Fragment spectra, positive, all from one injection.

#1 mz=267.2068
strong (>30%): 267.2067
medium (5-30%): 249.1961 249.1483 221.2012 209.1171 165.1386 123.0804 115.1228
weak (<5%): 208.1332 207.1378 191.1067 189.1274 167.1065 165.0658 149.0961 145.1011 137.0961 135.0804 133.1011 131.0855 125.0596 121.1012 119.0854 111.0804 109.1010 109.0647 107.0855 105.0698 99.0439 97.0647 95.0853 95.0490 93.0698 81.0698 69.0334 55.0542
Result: The ion is C15H27N2O2+. Another ion of the same compound would help confirm this. (p = 0.90). RT 4.9 min.
Annotated peaks: 267.2067 = precursor; 249.1961 = C15H25N2O+ loss of H2O; 221.2012 = C14H25N2+ loss of CH2O2; 208.1332 = C12H18NO2+ loss of C3H9N; 207.1378 = C13H19O2+ loss of C2H8N2; 189.1274 = C13H17O+ loss of C2H10N2O; 167.1065 = C10H15O2+; 165.1386 = C10H17N2+; 149.0961 = C10H13O+; 145.1011 = C11H13+; 137.0961 = C9H13O+; 135.0804 = C9H11O+; 133.1011 = C10H13+; 131.0855 = C10H11+; 125.0596 = C7H9O2+; 123.0804 = C8H11O+; 121.1012 = C9H13+; 119.0854 = C9H11+; 115.1228 = C6H15N2+; 111.0804 = C7H11O+; 109.1010 = C8H13+; 109.0647 = C7H9O+; 107.0855 = C8H11+; 105.0698 = C8H9+; 99.0439 = C5H7O2+; 97.0647 = C6H9O+; 95.0853 = C7H11+; 95.0490 = C6H7O+; 93.0698 = C7H9+; 81.0698 = C6H9+; 69.0334 = C4H5O+; 55.0542 = C4H7+

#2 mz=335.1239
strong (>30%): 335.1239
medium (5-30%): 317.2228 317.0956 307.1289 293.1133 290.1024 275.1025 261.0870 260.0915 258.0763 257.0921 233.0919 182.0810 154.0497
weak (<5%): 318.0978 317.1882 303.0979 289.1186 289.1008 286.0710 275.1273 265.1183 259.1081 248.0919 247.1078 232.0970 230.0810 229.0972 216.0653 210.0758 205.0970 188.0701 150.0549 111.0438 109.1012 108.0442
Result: The ion is C16H19N2O6+. (p = 0.98). RT 5.0 min.
Annotated peaks: 335.1239 = precursor; 307.1289 = C15H19N2O5+ loss of CO; 293.1133 = C14H17N2O5+ loss of C2H2O; 290.1024 = C15H16NO5+ loss of CH3NO; 289.1186 = C15H17N2O4+ loss of CH2O2; 286.0710 = C15H12NO5+ loss of CH7NO; 275.1025 = C14H15N2O4+ loss of C2H4O2; 265.1183 = C13H17N2O4+ loss of C3H2O2; 261.0870 = C13H13N2O4+ loss of C3H6O2; 260.0915 = C14H14NO4+ loss of C2H5NO2; 258.0763 = C14H12NO4+ loss of C2H7NO2; 257.0921 = C14H13N2O3+ loss of C2H6O3; 248.0919 = C13H14NO4+ loss of C3H5NO2; 247.1078 = C13H15N2O3+ loss of C3H4O3; 233.0919 = C12H13N2O3+; 232.0970 = C13H14NO3+; 230.0810 = C13H12NO3+; 229.0972 = C13H13N2O2+; 216.0653 = C12H10NO3+; 210.0758 = C10H12NO4+; 205.0970 = C11H13N2O2+; 188.0701 = C11H10NO2+; 182.0810 = C9H12NO3+; 154.0497 = C7H8NO3+; 150.0549 = C8H8NO2+; 111.0438 = C6H7O2+; 109.1012 = C8H13+; 108.0442 = C6H6NO+

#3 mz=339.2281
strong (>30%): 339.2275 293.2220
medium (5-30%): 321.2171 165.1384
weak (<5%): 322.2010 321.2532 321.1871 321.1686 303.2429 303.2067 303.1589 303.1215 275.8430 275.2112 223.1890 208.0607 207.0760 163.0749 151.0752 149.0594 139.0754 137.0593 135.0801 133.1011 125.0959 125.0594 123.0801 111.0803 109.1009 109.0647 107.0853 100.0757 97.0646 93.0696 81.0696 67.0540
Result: The ion is C18H31N2O4+. (p = 0.99). RT 5.0 min.
Annotated peaks: 339.2275 = precursor; 322.2010 = C18H28NO4+ loss of NH3; 321.2171 = C18H29N2O3+ loss of H2O; 293.2220 = C17H29N2O2+ loss of CH2O2; 275.2112 = C17H27N2O+ loss of CH2O2 + H2O; 165.1384 = C10H17N2+; 149.0594 = C9H9O2+; 125.0959 = C8H13O+; 125.0594 = C7H9O2+; 123.0801 = C8H11O+; 111.0803 = C7H11O+; 109.1009 = C8H13+; 109.0647 = C7H9O+; 107.0853 = C8H11+; 93.0696 = C7H9+

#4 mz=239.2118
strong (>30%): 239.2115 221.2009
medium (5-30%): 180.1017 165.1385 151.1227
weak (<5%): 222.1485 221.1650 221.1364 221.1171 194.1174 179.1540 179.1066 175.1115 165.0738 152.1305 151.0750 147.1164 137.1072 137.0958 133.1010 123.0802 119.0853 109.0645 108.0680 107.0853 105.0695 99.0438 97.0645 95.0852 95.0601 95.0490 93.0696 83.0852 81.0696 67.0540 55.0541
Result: C14H27N2O+; most likely C14H26N2O as [M+H]+. No structure assigned. (p = 0.91). RT 5.0 min.
Annotated peaks: 239.2115 = precursor; 221.2009 = C14H25N2+ loss of H2O; 179.1540 = C11H19N2+ loss of C3H8O; 165.1385 = C10H17N2+ loss of C4H10O; 151.1227 = C9H15N2+ loss of C5H12O

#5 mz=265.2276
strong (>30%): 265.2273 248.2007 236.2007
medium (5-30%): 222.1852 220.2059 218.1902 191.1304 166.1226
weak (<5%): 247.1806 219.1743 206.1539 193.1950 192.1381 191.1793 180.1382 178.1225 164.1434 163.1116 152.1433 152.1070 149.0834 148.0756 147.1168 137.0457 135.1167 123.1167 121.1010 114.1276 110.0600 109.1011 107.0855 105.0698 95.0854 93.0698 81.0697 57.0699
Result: The ion is C16H29N2O+. (p = 0.94). RT 5.0 min.
Annotated peaks: 265.2273 = precursor; 248.2007 = C16H26NO+ loss of NH3; 236.2007 = C15H26NO+ loss of CH3N; 222.1852 = C14H24NO+ loss of C2H5N; 220.2059 = C15H26N+ loss of CH3NO; 218.1902 = C15H24N+ loss of CH5NO; 180.1382 = C11H18NO+ loss of C5H11N; 166.1226 = C10H16NO+ loss of C6H13N; 152.1070 = C9H14NO+; 81.0697 = C6H9+

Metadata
Acquired on: Orbitrap Fusion Lumos
Sample: method: positive mode, MS2, Orbitrap Fusion Lumos; material: algal extract
Data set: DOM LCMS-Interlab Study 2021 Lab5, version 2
